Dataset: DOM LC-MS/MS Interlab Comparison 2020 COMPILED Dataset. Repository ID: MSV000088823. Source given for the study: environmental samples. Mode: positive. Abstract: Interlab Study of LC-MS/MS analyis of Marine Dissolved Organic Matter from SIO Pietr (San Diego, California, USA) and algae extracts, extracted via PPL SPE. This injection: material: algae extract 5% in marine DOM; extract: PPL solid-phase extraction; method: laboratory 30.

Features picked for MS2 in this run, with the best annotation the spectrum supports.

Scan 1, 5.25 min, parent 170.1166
- Less abundant, 5-30%: 57.0698 [C4H9+], 67.0540 [C5H7+], 69.0332 [C4H5O+], 69.0696 [C5H9+], 81.0694 [C6H9+ loss of C3H7NO2], 86.0595 [C4H8NO+ loss of C5H8O], 93.0693 [C7H9+ loss of C2H7NO2], 100.0750 [C5H10NO+ loss of C4H6O], 100.1115 [C6H14N+ loss of C3H2O2], 109.1005 [C8H13+ loss of CH3NO2], 152.1061 [C9H14NO+ loss of H2O], 153.0902 [C9H13O2+ loss of NH3]
- Abundant, >30%: 55.0542 [C4H7+], 79.0538 [C6H7+ loss of C3H9NO2], 83.0850 [C6H11+ loss of C3H5NO2], 97.1006 [C7H13+ loss of C2H3NO2], 107.0849 [C8H11+ loss of CH5NO2], 124.1114 [C8H14N+ loss of CH2O2], 125.0954 [C8H13O+ loss of CH3NO], 135.0797 [C9H11O+ loss of H2O + NH3], 142.1219 [C8H16NO+ loss of CO], 170.1165 [precursor]
Ion formula C9H16NO2+; adduct and structure open. May be an in-source fragment. Confidence 1.00.

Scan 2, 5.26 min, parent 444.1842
- Less abundant, 5-30%: 89.0592 [C4H9O2+], 123.1161 [C9H15+], 271.0943, 289.1053, 303.1208 [C17H19O5+], 317.0995 [C17H17O6+], 317.1363 [C18H21O5+], 321.1315 [C17H21O6+], 331.1150 [C18H19O6+], 335.1105 [C17H19O7+], 359.1092, 363.1410 [C19H23O7+ loss of CH7NO3], 391.1313, 391.1815 [C17H29NO9+•], 427.1545
- Abundant, >30%: 59.0491 [C3H7O+], 202.1063 [C9H16NO4+], 349.1261 [C18H21O7+ loss of C2H9NO3], 377.1205 [C19H21O8+ loss of CH9NO2], 381.1525 [C19H25O8+ loss of CH5NO2], 395.1291, 409.1443
Ion formula C20H30NO10+; adduct and structure open. Confidence 0.99.

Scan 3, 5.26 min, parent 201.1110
- Low abundance, <5%: 83.0850, 141.0902 [C8H13O2+ loss of C2H4O2], 152.1060, 169.0850
- Less abundant, 5-30%: 79.0537 [C6H7+], 81.0694 [C6H9+], 95.0849 [C7H11+], 97.1006 [C7H13+], 105.0693 [C8H9+ loss of C2H8O4], 107.0849 [C8H11+ loss of C2H6O4], 125.0953 [C8H13O+ loss of C2H4O3], 133.0640 [C9H9O+ loss of CH8O3], 135.0796 [C9H11O+ loss of CH6O3], 142.1218, 153.0900 [C9H13O2+ loss of CH4O2], 183.1005 [C10H15O3+ loss of H2O]
- Abundant, >30%: 123.0797 [C8H11O+ loss of C2H6O3], 151.0744 [C9H11O2+ loss of CH6O2], 170.1165
C10H17O4+; most likely C10H16O4 as [M+H]+. No structure assigned. Confidence 0.96.

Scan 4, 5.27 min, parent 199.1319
- Less abundant, 5-30%: 81.0695 [C6H9+], 93.0693 [C7H9+], 95.0850 [C7H11+], 97.0643 [C6H9O+], 105.0693 [C8H9+ loss of C3H10O3], 107.0849 [C8H11+ loss of C3H8O3], 109.0642 [C7H9O+ loss of C4H10O2], 111.0434 [C6H7O2+ loss of C5H12O], 111.0798 [C7H11O+ loss of C4H8O2], 119.0848 [C9H11+ loss of C2H8O3], 121.0643 [C8H9O+ loss of C3H10O2], 125.0591 [C7H9O2+ loss of C4H10O], 139.0747 [C8H11O2+ loss of C3H8O], 139.1109 [C9H15O+ loss of C2H4O2], 145.1004 [C11H13+ loss of 3 H2O], 153.1264 [C10H17O+ loss of CH2O2], 167.0692
- Abundant, >30%: 121.1005 [C9H13+ loss of C2H6O3], 123.0797 [C8H11O+ loss of C3H8O2], 135.1161 [C10H15+ loss of CH2O2 + H2O], 163.1107 [C11H15O+ loss of 2 H2O], 181.1213 [C11H17O2+ loss of H2O]
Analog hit: Dihydroactinidiolide | CC1(C)CCCC2(C)OC(=O)C=C12 | [M+H]+ | delta +18.0106 | +H2O. That gives C11H19O3+. The formula is firmer than the structure.

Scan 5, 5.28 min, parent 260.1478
- Low abundance, <5%: 99.0438, 122.0674, 123.0796 [C8H11O+], 149.0591, 155.1057, 157.0853 [C8H13O3+]
- Less abundant, 5-30%: 104.0699, 125.0590 [C7H9O2+], 129.0902 [C7H13O2+], 150.0624, 151.0744 [C9H11O2+], 165.0901 [C10H13O2+ loss of C2H9NO3], 193.0849 [C11H13O3+ loss of CH9NO2], 197.1160 [C11H17O3+ loss of CH5NO2], 200.1270 [C10H18NO3+ loss of C2H4O2], 210.0830, 211.0950 [C11H15O4+ loss of CH7NO], 225.1108 [C12H17O4+ loss of H2O + NH3], 228.1204, 229.1058 [C11H17O5+ loss of CH5N]
- Abundant, >30%: 183.1006 [C10H15O3+ loss of C2H7NO2], 243.1213 [C12H19O5+ loss of NH3]
Ion formula C12H22NO5+; adduct and structure open. Confidence 1.00.
